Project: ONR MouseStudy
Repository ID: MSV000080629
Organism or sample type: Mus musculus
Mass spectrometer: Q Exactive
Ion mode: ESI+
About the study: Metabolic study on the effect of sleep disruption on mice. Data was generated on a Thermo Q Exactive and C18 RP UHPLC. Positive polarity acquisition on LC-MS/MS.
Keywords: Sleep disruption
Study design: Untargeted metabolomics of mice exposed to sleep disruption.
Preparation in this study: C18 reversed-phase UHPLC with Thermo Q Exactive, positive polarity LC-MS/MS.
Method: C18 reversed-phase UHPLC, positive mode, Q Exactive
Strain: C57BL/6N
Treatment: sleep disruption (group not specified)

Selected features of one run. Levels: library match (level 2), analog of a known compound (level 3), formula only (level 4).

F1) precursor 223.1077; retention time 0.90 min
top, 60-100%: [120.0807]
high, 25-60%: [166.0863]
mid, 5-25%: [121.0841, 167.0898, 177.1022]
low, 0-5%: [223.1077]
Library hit: Glycyl-L-phenylalanine; C11H14N2O3; [M+H]+; NCC(=O)NC(Cc1ccccc1)C(=O)O.
Peak assignments: 223.1077: C11H15N2O3+ precursor; 177.1022: C10H13N2O+ (loss of CH2O2); 166.0863: C9H12NO2+ (loss of C2H3NO); 120.0807: C8H10N+ phenylalanine immonium

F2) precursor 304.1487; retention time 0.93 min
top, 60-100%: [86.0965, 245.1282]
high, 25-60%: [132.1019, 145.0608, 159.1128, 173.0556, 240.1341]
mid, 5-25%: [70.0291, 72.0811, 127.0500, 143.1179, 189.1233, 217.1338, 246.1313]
Ion C12H22N3O6+, likely [M+H]+ of C12H21N3O6; structure open. Likely class: Polypeptides. (p = 0.97).
Ranked candidates for C12H21N3O6 [M+H]+: Asp-Gly-Leu, CC(C)CC(NC(=O)CNC(=O)C(N)CC(=O)O)C(=O)O 0.15; Asp-Gly-Ile, CCC(C)C(NC(=O)CNC(=O)C(N)CC(=O)O)C(=O)O 0.08; other 0.77
Peak assignments: 240.1341: C11H18N3O3+ (loss of CH2O2 + H2O); 189.1233: C8H17N2O3+; 173.0556: C6H9N2O4+; 159.1128: C7H15N2O2+; 145.0608: C5H9N2O3+; 143.1179: C7H15N2O+; 132.1019: C6H14NO2+; 127.0500: C5H7N2O2+; 86.0965: C5H12N+; 72.0811: C4H10N+; 70.0291: C3H4NO+

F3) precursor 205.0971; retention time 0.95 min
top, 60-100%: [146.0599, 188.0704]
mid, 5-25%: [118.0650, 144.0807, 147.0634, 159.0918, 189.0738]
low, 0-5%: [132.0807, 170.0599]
Putatively Tryptophan (C11H12N2O2, [M+H]+): NC(Cc1c[nH]c2ccccc12)C(=O)O The spectrum does not separate it from O=C(O)CNCc1c[nH]c2ccccc12.
Peak assignments: 188.0704: C11H10NO2+ (loss of NH3); 170.0599: C11H8NO+ (loss of H2O + NH3); 159.0918: C10H11N2+ (loss of CH2O2); 146.0599: C9H8NO+ (loss of C2H5NO); 144.0807: C10H10N+ (loss of CH3NO2); 132.0807: C9H10N+ (loss of C2H3NO2); 118.0650: C8H8N+ (loss of C3H5NO2)

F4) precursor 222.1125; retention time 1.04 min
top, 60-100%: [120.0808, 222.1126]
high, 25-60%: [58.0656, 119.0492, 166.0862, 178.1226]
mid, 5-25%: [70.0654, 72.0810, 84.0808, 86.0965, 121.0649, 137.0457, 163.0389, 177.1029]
Ion formula C12H16NO3+; adduct and structure open. (p = 1.00).
Peak assignments: 222.1126: C12H16NO3+ precursor; 178.1226: C11H16NO+ (loss of CO2); 166.0862: C9H12NO2+ (loss of C3H4O); 163.0389: C9H7O3+ (loss of C3H9N); 121.0649: C8H9O+; 120.0808: C8H10N+; 119.0492: C8H7O+; 86.0965: C5H12N+; 84.0808: C5H10N+; 72.0810: C4H10N+; 70.0654: C4H8N+; 58.0656: C3H8N+

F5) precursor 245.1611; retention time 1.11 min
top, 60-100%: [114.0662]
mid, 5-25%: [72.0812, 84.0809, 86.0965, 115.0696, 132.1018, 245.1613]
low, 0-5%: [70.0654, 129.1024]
Ion C10H21N4O3+, likely [M+H]+ of C10H20N4O3; structure open. (p = 0.97).
Ranked candidates for C10H20N4O3 [M+H]+: CCC(C)C(NC(=O)CN(C)C(=N)N)C(=O)O 0.11; CC(C)CC(NC(=O)CN(C)C(=N)N)C(=O)O 0.10; other 0.79
Peak assignments: 245.1613: C10H21N4O3+ precursor; 132.1018: C6H14NO2+; 114.0662: C4H8N3O+; 86.0965: C5H12N+; 84.0809: C5H10N+; 72.0812: C4H10N+; 70.0654: C4H8N+

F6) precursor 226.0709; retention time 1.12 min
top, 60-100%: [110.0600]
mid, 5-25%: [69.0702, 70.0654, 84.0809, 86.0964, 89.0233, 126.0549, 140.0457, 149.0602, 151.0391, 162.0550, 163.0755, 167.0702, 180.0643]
Ion C10H12NO5+, likely [M+H]+ of C10H11NO5; structure open. (p = 0.98).
Peak assignments: 167.0702: C9H11O3+ (loss of CHNO2); 162.0550: C9H8NO2+ (loss of CH2O2 + H2O); 151.0391: C8H7O3+ (loss of C2H5NO2); 149.0602: C9H9O2+ (loss of CH3NO3); 126.0549: C6H8NO2+; 110.0600: C6H8NO+; 89.0233: C3H5O3+; 70.0654: C4H8N+; 69.0702: C5H9+

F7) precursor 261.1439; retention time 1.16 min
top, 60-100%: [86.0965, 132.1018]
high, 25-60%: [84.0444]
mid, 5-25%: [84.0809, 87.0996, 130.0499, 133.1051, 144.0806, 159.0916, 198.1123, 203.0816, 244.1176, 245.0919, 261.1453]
Tentative: gamma-Glutamylleucine (C11H20N2O5, [M+H]+), CC(C)CC(NC(=O)CCC(N)C(=O)O)C(=O)O, or a close isomer.
Peak assignments: 261.1453: C11H21N2O5+ precursor; 244.1176: C11H18NO5+ (loss of NH3); 198.1123: C10H16NO3+ (loss of CH5NO2); 132.1018: C6H14NO2+; 130.0499: C5H8NO3+; 86.0965: C5H12N+; 84.0444: C4H6NO+

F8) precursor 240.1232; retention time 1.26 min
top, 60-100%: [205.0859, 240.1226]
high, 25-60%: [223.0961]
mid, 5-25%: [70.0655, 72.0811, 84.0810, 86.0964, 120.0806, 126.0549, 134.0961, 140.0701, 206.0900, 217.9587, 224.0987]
Ion formula C12H18NO4+; adduct and structure open. (p = 0.97).
Peak assignments: 240.1226: C12H18NO4+ precursor; 223.0961: C12H15O4+ (loss of NH3); 205.0859: C12H13O3+ (loss of H2O + NH3)

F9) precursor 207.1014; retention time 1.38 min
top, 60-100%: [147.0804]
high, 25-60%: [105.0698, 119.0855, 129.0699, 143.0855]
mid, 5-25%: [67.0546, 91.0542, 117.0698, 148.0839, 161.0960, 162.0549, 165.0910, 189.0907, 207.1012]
Ion formula C12H15O3+; adduct and structure open. (p = 1.00).
Peak assignments: 207.1012: C12H15O3+ precursor; 189.0907: C12H13O2+ (loss of H2O); 165.0910: C10H13O2+ (loss of C2H2O); 161.0960: C11H13O+ (loss of CH2O2); 147.0804: C10H11O+ (loss of C2H4O2); 143.0855: C11H11+ (loss of CH2O2 + H2O); 129.0699: C10H9+ (loss of C2H6O3); 119.0855: C9H11+ (loss of C3H4O3); 117.0698: C9H9+ (loss of C3H6O3); 105.0698: C8H9+; 91.0542: C7H7+; 67.0546: C5H7+

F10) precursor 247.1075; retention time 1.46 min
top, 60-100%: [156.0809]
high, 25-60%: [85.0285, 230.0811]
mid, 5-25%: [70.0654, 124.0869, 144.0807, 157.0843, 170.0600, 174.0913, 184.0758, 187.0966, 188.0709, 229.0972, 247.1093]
Ion formula C13H15N2O3+; adduct and structure open. (p = 1.00).
Peak assignments: 247.1093: C13H15N2O3+ precursor; 230.0811: C13H12NO3+ (loss of NH3); 229.0972: C13H13N2O2+ (loss of H2O); 188.0709: C11H10NO2+ (loss of C2H5NO); 184.0758: C12H10NO+ (loss of CH5NO2); 174.0913: C11H12NO+ (loss of C2H3NO2); 170.0600: C11H8NO+ (loss of C2H7NO2); 156.0809: C11H10N+ (loss of C2H5NO3); 144.0807: C10H10N+; 85.0285: C4H5O2+; 70.0654: C4H8N+

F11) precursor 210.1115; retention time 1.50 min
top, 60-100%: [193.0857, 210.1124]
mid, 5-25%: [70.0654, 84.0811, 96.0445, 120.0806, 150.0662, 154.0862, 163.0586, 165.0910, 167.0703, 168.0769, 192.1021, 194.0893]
Ion formula C11H16NO3+; adduct and structure open. (p = 0.98).
Peak assignments: 210.1124: C11H16NO3+ precursor; 193.0857: C11H13O3+ (loss of NH3); 192.1021: C11H14NO2+ (loss of H2O); 167.0703: C9H11O3+ (loss of C2H5N); 165.0910: C10H13O2+ (loss of CH3NO); 154.0862: C8H12NO2+ (loss of C3H4O); 120.0806: C8H10N+ (loss of C3H6O3); 96.0445: C5H6NO+; 84.0811: C5H10N+; 70.0654: C4H8N+

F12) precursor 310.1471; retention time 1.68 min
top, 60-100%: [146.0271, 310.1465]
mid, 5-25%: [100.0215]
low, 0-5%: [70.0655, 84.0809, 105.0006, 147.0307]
Level 4: C16H23NO3S | [M+H]+.
Peak assignments: 310.1465: C16H24NO3S+ precursor; 146.0271: C5H8NO2S+; 105.0006: C3H5O2S+; 100.0215: C4H6NS+
